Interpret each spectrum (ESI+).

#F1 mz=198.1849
5-25%: [81.0699 [C6H9+]; 95.0854 [C7H11+]; 100.0755 [C5H10NO+]; 111.0805 [C7H11O+]; 121.1011 [C9H13+]]
25-60%: [83.0855 [C6H11+]; 97.1010 [C7H13+]; 181.1582 [C12H21O+]]
above 60% of base peak: [163.1479 [C12H19+]; 198.1846 [C12H24NO+ (precursor)]]
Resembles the [M+H-H2O]+ spectrum of 3-hydroxylauric acid (CCCCCCCCCC(O)CC(=O)O, m/z 199.1693); the precursor differs by +HN -O. That gives C12H24NO+. Suggests O replaced by NH (such as acid to amide). The link is tentative. Eluted at 7.3 min.

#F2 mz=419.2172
below 5%: [90.9766; 100.0390; 136.0840; 161.0954 [C11H13O+]; 377.2142]
5-25%: [135.0801 [C9H11O+]; 173.0957 [C12H13O+]]
25-60%: [209.1167 [C12H17O3+]]
above 60% of base peak: [234.1120 [C13H16NO3+]]
C22H31N2O6+; most likely C22H27NO6 as [M+NH4]+. No structure assigned. Confidence 0.99. Eluted at 7.4 min.
Candidates for C22H27NO6 [M+NH4]+, with the chance of each: CC(C)(c1ccc(OCC(O)CO)cc1)c1ccc(OCC2CNC(=O)O2)cc1 (in silico) 0.19 | not listed 0.81

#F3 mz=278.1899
5-25%: [84.0807 [C5H10N+]; 105.0697 [C8H9+]; 117.0696 [C9H9+]; 155.0853 [C12H11+]; 191.0853 [C15H11+]; 205.1006 [C16H13+ (*C=C1c2ccccc2CCc2ccccc21)]; 218.1087 [C17H14+•]]
25-60%: [91.0541 [C7H7+ benzyl/tropylium]; 233.1321 [C18H17+]]
above 60% of base peak: [278.1895 [C20H24N+ (precursor)]]
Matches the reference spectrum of Amitriptyline. Formula C20H23N, ion [M+H]+, structure CN(C)CCC=C1c2ccccc2CCc2ccccc21. Eluted at 7.5 min.

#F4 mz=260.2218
below 5%: [85.1011; 172.9520; 242.2114 [C14H28NO2+]]
5-25%: [102.0548 [C4H8NO2+]]
25-60%: [116.0704 [C5H10NO2+]]
above 60% of base peak: [260.2213 [C14H30NO3+ (precursor)]]
C14H30NO3+; most likely C14H29NO3 as [M+H]+. No structure assigned. Confidence 0.90. Eluted at 7.6 min.

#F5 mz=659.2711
below 5%: [75.0441 [C3H7O2+]]
5-25%: [93.0544 [C3H9O3+]; 224.0916 [C11H14NO4+]; 317.1483 [C17H21N2O4+]; 549.2126]
25-60%: [150.0547 [C8H8NO2+]; 475.1755 [C28H27O7+]]
above 60% of base peak: [106.0650 [C7H8N+]; 132.0441 [C8H6NO+]; 225.1020 [C14H13N2O+]]
C35H39N4O9+; most likely C35H38N4O9 as [M+H]+. No structure assigned. Confidence 0.92. Eluted at 7.7 min.
Candidates for C35H38N4O9 [M+H]+, with the chance of each: O=C(Nc1ccc(Cc2ccc(NC(=O)OCC(O)CO)cc2)cc1)Nc1ccc(Cc2ccc(NC(=O)OCC(O)CO)cc2)cc1 (in silico) 0.20 | not listed 0.80

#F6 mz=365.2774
below 5%: [183.1741; 321.2865]
25-60%: [126.0523 [C4H9NNaO2+]; 240.2317 [C15H30NO+]; 262.2133 [C15H29NNaO+]; 307.2708 [C17H36N2NaO+]]
above 60% of base peak: [365.2768 [C19H38N2NaO3+ (precursor)]]
[M+Na]+ of C19H38N2O3: Lauramidopropyl betaine, CCCCCCCCCCCC(=O)NCCC[N+](C)(C)CC(=O)[O-], or an isomer much like it. Confidence 0.94. Eluted at 8.5 min.
Candidates for C19H38N2O3 [M+Na]+, with the chance of each: Lauramidopropyl betaine, CCCCCCCCCCCC(=O)NCCC[N+](C)(C)CC(=O)[O-] 0.94 | not listed 0.06

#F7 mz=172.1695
below 5%: [87.0441; 89.0708; 90.0741; 116.1068 [C6H14NO+]; 130.9661]
5-25%: [88.0756 [C4H10NO+]; 102.0911 [C5H12NO+]; 130.0607; 148.9765]
above 60% of base peak: [172.1693 [C10H22NO+ (precursor)]]
C10H22NO+; most likely C10H21NO as [M+H]+. No structure assigned. Confidence 0.96. Eluted at 9.0 min.
Candidates for C10H21NO [M+H]+, with the chance of each: Decanamide, CCCCCCCCCC(N)=O 0.12 | N,N-Dimethyloctanamide, CCCCCCCC(=O)N(C)C 0.07 | not listed 0.81

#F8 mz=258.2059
5-25%: [81.0699 [C6H9+]; 83.0855 [C6H11+]; 95.0854 [C7H11+]; 107.0854 [C8H11+]; 163.1478 [C12H19+]; 173.1322 [C13H17+]; 180.1744 [C12H22N+]; 181.1582 [C12H21O+]; 208.1692 [C13H22NO+]]
above 60% of base peak: [226.1798 [C13H24NO2+]]
Composition C14H28NO3+; not identified further. Confidence 1.00. Eluted at 9.1 min.

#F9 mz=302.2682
below 5%: [102.0548 [C4H8NO2+]; 102.0912 [C5H12NO+]; 113.0591 [C6H9O2+]; 212.2379 [C14H30N+]; 267.1948; 284.2563]
5-25%: [88.0755 [C4H10NO+]; 230.2481 [C14H32NO+]; 256.2629 [C16H34NO+]]
above 60% of base peak: [302.2680 [C17H36NO3+ (precursor)]]
C17H36NO3+; most likely C17H35NO3 as [M+H]+. No structure assigned. Confidence 0.76. Eluted at 9.2 min.
Candidates for C17H35NO3 [M+H]+, with the chance of each: 2-[dodecyl(2-hydroxyethyl)amino]propanoic acid, CCCCCCCCCCCCN(CCO)C(C)C(=O)O 0.28 | not listed 0.72

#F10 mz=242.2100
5-25%: [81.0699 [C6H9+]; 83.0855 [C6H11+]; 93.0697 [C7H9+]; 95.0853 [C7H11+]; 109.1010 [C8H13+]; 133.1010 [C10H13+]; 175.1478 [C13H19+]; 225.1847 [C14H25O2+]]
25-60%: [210.1849 [C13H24NO+]]
above 60% of base peak: [242.2109 [C14H28NO2+ (precursor)]]
Composition C14H28NO2+; not identified further. Confidence 1.00. Eluted at 9.3 min.

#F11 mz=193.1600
5-25%: [81.0698 [C6H9+]; 93.0698 [C7H9+]; 107.9595; 109.1010 [C8H13+]; 119.0853 [C9H11+]; 133.1011 [C10H13+]]
25-60%: [95.0855 [C7H11+]; 129.0197]
above 60% of base peak: [175.1480 [C13H19+]; 193.1581 [C13H21O+ (precursor)]]
Composition C13H21O+; not identified further. Confidence 0.92. Eluted at 9.3 min.

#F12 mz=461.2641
below 5%: [120.9869; 387.1881; 402.1887]
5-25%: [135.0802 [C9H11O+]; 173.0962 [C12H13O+]; 209.1165 [C12H17O3+]; 443.1010]
above 60% of base peak: [234.1122 [C13H16NO3+]]
C25H37N2O6+; most likely C25H33NO6 as [M+NH4]+. No structure assigned. Confidence 0.91. Eluted at 9.5 min.
Candidates for C25H33NO6 [M+NH4]+, with the chance of each: CC(C)OCC(O)COc1ccc(C(C)(C)c2ccc(OCC3CNC(=O)O3)cc2)cc1 (in silico) 0.20 | not listed 0.80

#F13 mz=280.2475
below 5%: [90.9766; 107.0701 [C4H11O3+]; 113.1320]
5-25%: [201.1842 [C12H25O2+]]
25-60%: [133.0856; 263.2209 [C14H31O4+]]
above 60% of base peak: [89.0595; 151.0961 [C6H15O4+]]
C14H34NO4+; most likely C14H30O4 as [M+NH4]+. No structure assigned. Confidence 0.98. Eluted at 9.5 min.
Candidates for C14H30O4 [M+NH4]+, with the chance of each: 2-[2-(2-octoxyethoxy)ethoxy]ethanol, CCCCCCCCOCCOCCOCCO 0.43 | not listed 0.57

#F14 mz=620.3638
5-25%: [153.0906 [C9H13O2+]; 171.1011 [C9H15O3+]; 567.3144 [C30H47O10+]; 585.3264 [C30H49O11+]]
25-60%: [97.1010 [C7H13+]; 125.0959 [C8H13O+]; 189.1117 [C9H17O4+]; 397.2209 [C21H33O7+]]
above 60% of base peak: [227.1272 [C12H19O4+]; 415.2310 [C21H35O8+]]
Tentative composition C30H54NO12+. Eluted at 9.6 min.

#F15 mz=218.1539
below 5%: [118.0649 [C8H8N+]; 172.1115 [C12H14N+]]
5-25%: [106.0649 [C7H8N+]; 130.0647 [C9H8N+]; 148.1116 [C10H14N+]; 158.0959 [C11H12N+]; 171.1039]
25-60%: [200.1429 [C14H18N+]]
above 60% of base peak: [120.0441 [C7H6NO+]; 218.1536 [C14H20NO+ (precursor)]]
C14H20NO+; most likely C14H19NO as [M+H]+. No structure assigned. Confidence 0.75. Eluted at 9.6 min.

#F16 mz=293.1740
5-25%: [131.0852 [C10H11+]; 179.1066; 191.1062 [C12H15O2+]; 203.1066; 219.1014 [C13H15O3+]; 219.1737 [C15H23O+]]
25-60%: [193.1217]
above 60% of base peak: [247.1686 [C16H23O2+]; 275.1634 [C17H23O3+]; 293.1735 [C17H25O4+ (precursor)]]
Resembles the [M+H]+ spectrum of Terrecyclic Acid (C=C1C(=O)CC2C3CCC(C(=O)O)C12CC3(C)C, m/z 249.1485); the precursor differs by +C2H4O. Ion C17H25O4+, neutral C17H24O4. The link is tentative. Eluted at 9.8 min.

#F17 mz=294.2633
below 5%: [90.9765; 171.1742; 215.2007]
5-25%: [85.1012 [C6H13+]; 107.0701 [C4H11O3+]]
25-60%: [133.0856; 277.2370 [C15H33O4+]]
above 60% of base peak: [89.0596; 151.0963 [C6H15O4+]]
C15H36NO4+; most likely C15H32O4 as [M+NH4]+. No structure assigned. Class: Organooxygen compounds. Confidence 0.99. Eluted at 10.0 min.
Candidates for C15H32O4 [M+NH4]+, with the chance of each: 2-[2-(2-nonoxyethoxy)ethoxy]ethanol, CCCCCCCCCOCCOCCOCCO 0.45 | 2-[2-[2-(7-methyloctoxy)ethoxy]ethoxy]ethanol, CC(C)CCCCCCOCCOCCOCCO 0.04 | not listed 0.51

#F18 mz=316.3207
below 5%: [85.1010 [C6H13+]; 95.0853; 150.0629; 275.1614; 298.3094; 299.2211]
5-25%: [88.0756; 106.0860; 255.2300]
above 60% of base peak: [316.3202 [C19H42NO2+ (precursor)]]
Composition C19H42NO2+; not identified further. Confidence 1.00. Eluted at 10.0 min.

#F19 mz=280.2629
25-60%: [83.0855 [C6H11+]; 97.1010 [C7H13+]; 123.1165 [C9H15+]; 133.1009 [C10H13+]; 280.2622 [C18H34NO+ (precursor)]]
above 60% of base peak: [81.0699 [C6H9+]; 95.0853 [C7H11+]; 109.1010 [C8H13+]; 245.2259 [C18H29+]; 263.2360 [C18H31O+]]
Composition C18H34NO+; not identified further. Confidence 0.99. Eluted at 10.1 min.

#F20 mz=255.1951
5-25%: [81.0698 [C6H9+]; 95.0855 [C7H11+]; 97.1005 [C7H13+]; 107.0852 [C8H11+]; 109.1008 [C8H13+]; 121.1009 [C9H13+]; 139.1114 [C9H15O+]; 149.1323 [C11H17+]; 171.1379 [C10H19O2+]]
above 60% of base peak: [255.1946 [C15H27O3+ (precursor)]]
Composition C15H27O3+; not identified further. Confidence 1.00. Eluted at 10.2 min.
Candidates for C15H26O3 [M+H]+, with the chance of each: 6-Acetoxydihydrotheaspirane, CC(=O)OC1(C)CCCC(C)(C)C12CCC(C)O2 0.37 | Pestabacillin A, CC1CCC2C1C(C(C)C(=O)O)CCCC2(C)O 0.05 | 4-hydroxybut-2-enyl undec-10-enoate, C=CCCCCCCCCC(=O)OCC=CCO 0.03 | not listed 0.55

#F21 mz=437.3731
5-25%: [145.1009 [C11H13+]; 420.3462 [C26H46NO3+]]
25-60%: [81.0699 [C6H9+]; 95.0853 [C7H11+]; 367.2988; 384.3248 [C26H42NO+]; 403.3188; 437.3723 [C26H49N2O3+ (precursor)]]
above 60% of base peak: [385.3096; 402.3358 [C26H44NO2+]]
Ion C26H49N2O3+; neutral C26H48N2O3, RDBE 4; structure open. Eluted at 10.2 min.

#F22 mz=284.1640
below 5%: [139.0750 [C8H11O2+]; 222.0910 [C15H12NO+]; 227.1300; 237.1136; 238.1583 [C17H20N+]]
5-25%: [228.1380 [C15H18NO+]; 236.1067 [C16H14NO+]; 243.1350]
25-60%: [266.1532 [C18H20NO+]]
above 60% of base peak: [284.1637 [C18H22NO2+ (precursor)]]
C18H22NO2+; most likely C18H21NO2 as [M+H]+. No structure assigned. Confidence 0.91. Eluted at 10.3 min.

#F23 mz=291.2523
below 5%: [83.0855]
5-25%: [107.0700 [C4H11O3+]; 133.0856]
25-60%: [85.1011 [C6H13+]; 151.0962 [C6H15O4+]]
above 60% of base peak: [89.0595]
Composition C16H35O4+; not identified further. Confidence 1.00. Eluted at 10.3 min.

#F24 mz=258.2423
below 5%: [85.1011]
5-25%: [80.9478; 90.9765; 212.2369 [C14H30N+]; 240.2687; 241.2169]
25-60%: [240.2320 [C15H30NO+]]
above 60% of base peak: [230.2475 [C14H32NO+]; 258.2424 [C15H32NO2+ (precursor)]]
Composition C15H32NO2+; not identified further. Confidence 1.00. Eluted at 10.3 min.

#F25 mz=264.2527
below 5%: [141.1635; 185.1897]
25-60%: [85.1011 [C6H13+]; 247.2262 [C14H31O3+]]
above 60% of base peak: [89.0596; 107.0701 [C4H11O3+]]
C14H34NO3+; most likely C14H30O3 as [M+NH4]+. No structure assigned. Confidence 0.98. Eluted at 10.4 min.
Candidates for C14H30O3 [M+NH4]+, with the chance of each: 2-(2-decoxyethoxy)ethanol, CCCCCCCCCCOCCOCCO 0.30 | 2-[2-(8-methylnonoxy)ethoxy]ethanol, CC(C)CCCCCCCOCCOCCO 0.07 | not listed 0.63

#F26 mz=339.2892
25-60%: [81.0698 [C6H9+]; 95.0853 [C7H11+]; 107.0855 [C8H11+]; 121.1009 [C9H13+]; 137.0956 [C9H13O+]; 149.1319 [C11H17+]; 151.1474 [C11H19+]]
above 60% of base peak: [109.1009 [C8H13+]; 123.1164 [C9H15+]; 321.2776 [C21H37O2+]]
Composition C21H39O3+; not identified further. Confidence 0.99. Eluted at 10.8 min.

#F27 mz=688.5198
below 5%: [97.1009 [C7H13+]; 213.2206 [C14H29O+]; 671.4943 [C34H71O12+]]
5-25%: [85.1011 [C6H13+]; 87.0439 [C4H7O2+]; 117.0907 [C6H13O2+]; 177.1117 [C8H17O4+]; 257.2472 [C16H33O2+]]
25-60%: [133.0856 [C6H13O3+]]
above 60% of base peak: [89.0596 [C4H9O2+]]
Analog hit: Polidocanol | CCCCCCCCCCCCOCCOCCOCCOCCOCCOCCOCCOCCOCCO | [M+NH4]+ | delta +88.0524 | +C4H8O2. That gives C34H70O12 ([M+NH4]+). The scaffold is a hypothesis. Eluted at 10.8 min.

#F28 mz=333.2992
below 5%: [95.0854; 107.9665; 109.1011; 119.0856 [C9H11+]; 273.2216]
5-25%: [107.0702 [C4H11O3+]; 133.0856]
25-60%: [85.1012 [C6H13+]; 151.0962 [C6H15O4+]]
above 60% of base peak: [89.0596]
Composition C19H41O4+; not identified further. Class: Organooxygen compounds. Confidence 1.00. Eluted at 11.0 min.

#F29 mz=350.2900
below 5%: [99.1167; 273.2207]
5-25%: [85.1011 [C6H13+]; 107.0702 [C4H11O3+]; 133.0856; 333.2997]
above 60% of base peak: [89.0596; 151.0962 [C6H15O4+]]
Tentative composition C18H40NO5+. Confidence 0.66. Eluted at 11.0 min.

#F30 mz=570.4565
below 5%: [87.0439 [C4H7O2+]]
5-25%: [85.1011 [C6H13+]; 117.0908 [C6H13O2+]; 177.1119 [C8H17O4+]; 371.2273 [C16H35O9+]; 553.4313 [C29H61O9+]; 570.4552 [C29H64NO9+ (precursor)]]
25-60%: [133.0857 [C6H13O3+]; 227.2002]
above 60% of base peak: [89.0596 [C4H9O2+]]
Level 3: related to the [M+NH4]+ ion of Polidocanol, CCCCCCCCCCCCOCCOCCOCCOCCOCCOCCOCCOCCOCCO, with -CH2O (-30.0106 Da). Formula C29H60O9, [M+NH4]+. Treat the relationship as a lead only. Eluted at 11.1 min.

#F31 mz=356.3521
5-25%: [81.0699 [C6H9+]; 95.0854 [C7H11+]; 109.1010 [C8H13+]; 111.1166 [C8H15+]; 135.1166 [C10H15+]]
25-60%: [83.0855 [C6H11+]; 97.1010 [C7H13+]; 303.3037 [C22H39+]; 321.3144 [C22H41O+]]
above 60% of base peak: [338.3410 [C22H44NO+]]
Composition C22H46NO2+; not identified further. Confidence 1.00. Eluted at 11.1 min.

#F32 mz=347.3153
5-25%: [85.1012 [C6H13+]; 107.0700 [C4H11O3+]; 133.0859]
25-60%: [151.0963 [C6H15O4+]]
above 60% of base peak: [89.0596]
Composition C20H43O4+; not identified further. Confidence 1.00. Eluted at 11.3 min.

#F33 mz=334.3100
5-25%: [93.0697 [C7H9+]; 107.0853 [C8H11+]]
25-60%: [121.1012 [C9H13+]; 123.1166 [C9H15+]; 135.1166 [C10H15+]; 334.3101 [C22H40NO+ (precursor)]]
above 60% of base peak: [81.0699 [C6H9+]; 95.0854 [C7H11+]; 109.1011 [C8H13+]; 317.2833 [C22H37O+]]
Composition C22H40NO+; not identified further. Confidence 1.00. Eluted at 11.4 min.

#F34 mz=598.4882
5-25%: [85.1010 [C6H13+]; 95.0853 [C7H11+]; 177.1122; 255.2318 [C16H31O2+]; 283.2834; 284.2864; 311.3124; 567.5705]
above 60% of base peak: [89.0596; 133.0858]
C31H68NO9+; most likely C31H64O9 as [M+NH4]+. No structure assigned. Class: Organooxygen compounds. Confidence 0.92. Eluted at 11.5 min.
Candidates for C31H64O9 [M+NH4]+, with the chance of each: CCCCCCCCCCCCCCCOCCOCCOCCOCCOCCOCCOCCOCCO 0.48 | CC(C)CCCC(C)CCCC(C)CCOCCOCCOCCOCCOCCOCCOCCOCCO 0.05 | CCCCCCCCCCCCCOCC(C)OCC(C)OCCOCCOCCOCCOCCOCCO 0.03 | not listed 0.44

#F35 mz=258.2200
below 5%: [109.1008; 241.1539]
5-25%: [258.2211 [C18H28N+ (precursor)]]
25-60%: [106.0650 [C7H8N+]]
above 60% of base peak: [148.1118 [C10H14N+]]
C18H28N+; most likely C18H27N as [M+H]+. No structure assigned. Confidence 0.96. Eluted at 11.6 min.

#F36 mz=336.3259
25-60%: [83.0855 [C6H11+]; 97.1010 [C7H13+]; 121.1010 [C9H13+]; 123.1166 [C9H15+]; 301.2880 [C22H37+]; 336.3253 [C22H42NO+ (precursor)]]
above 60% of base peak: [81.0699 [C6H9+]; 95.0854 [C7H11+]; 109.1010 [C8H13+]; 319.2988 [C22H39O+]]
Composition C22H42NO+; not identified further. Confidence 0.99. Eluted at 11.7 min.

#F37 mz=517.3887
below 5%: [85.0647]
5-25%: [79.0543 [C6H7+]; 81.0699 [C6H9+]; 83.0854 [C6H11+]; 93.0697 [C7H9+]; 99.0803 [C6H11O+]; 107.0854 [C8H11+]; 149.1323 [C11H17+]; 235.1691 [C15H23O2+]]
above 60% of base peak: [283.2260 [C17H31O3+]]
Tentative composition C32H53O5+. Confidence 0.81. Eluted at 11.8 min.

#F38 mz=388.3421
below 5%: [83.0493 [C5H7O+]; 133.0858; 241.1779]
5-25%: [89.0596; 259.1902 [C14H27O4+]]
25-60%: [101.0596 [C5H9O2+]; 111.0439 [C6H7O2+]]
above 60% of base peak: [129.0544 [C6H9O3+]; 147.0650 [C6H11O4+]]
Composition C22H46NO4+; not identified further. Class: Fatty Acyls. Confidence 1.00. Eluted at 11.9 min.
